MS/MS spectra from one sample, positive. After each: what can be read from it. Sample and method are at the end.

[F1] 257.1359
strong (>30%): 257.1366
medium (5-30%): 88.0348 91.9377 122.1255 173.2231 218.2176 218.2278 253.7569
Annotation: No confident match or formula. Elutes at 31.6 min.

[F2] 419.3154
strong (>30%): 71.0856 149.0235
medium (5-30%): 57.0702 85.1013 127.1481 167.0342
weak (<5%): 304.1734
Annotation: Precursor ion composition C26H43O4+; no structure assigned. Elutes at 31.6 min.
Annotated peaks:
57.0702 = C4H9+
71.0856 = C5H11+
85.1013 = C6H13+
127.1481 = C9H19+
149.0235 = C8H5O3+
167.0342 = C8H7O4+

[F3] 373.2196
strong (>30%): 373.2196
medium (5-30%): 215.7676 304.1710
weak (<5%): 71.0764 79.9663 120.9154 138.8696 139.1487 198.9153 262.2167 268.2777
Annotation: Unassigned. Elutes at 31.8 min.

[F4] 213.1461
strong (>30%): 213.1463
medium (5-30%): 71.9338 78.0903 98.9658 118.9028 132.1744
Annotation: No annotation. Elutes at 31.8 min.

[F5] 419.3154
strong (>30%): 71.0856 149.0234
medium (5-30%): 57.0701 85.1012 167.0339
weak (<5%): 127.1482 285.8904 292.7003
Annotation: Formula only (level 4): ion C26H43O4+; adduct uncertain. Elutes at 31.9 min.
Annotated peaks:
57.0701 = C4H9+
71.0856 = C5H11+
85.1012 = C6H13+
149.0234 = C8H5O3+
167.0339 = C8H7O4+

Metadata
Listed for the study as a whole: Synechococcus, environmental samples
Acquired on: Q Exactive HF
Preparation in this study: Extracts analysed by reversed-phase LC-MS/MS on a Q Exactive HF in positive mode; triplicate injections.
Method: positive mode LC-MS/MS, Q Exactive HF
Dataset: DOM Interlab-LCMS 2021 - Lab24
Keywords: InterLab Study, DOM
MassIVE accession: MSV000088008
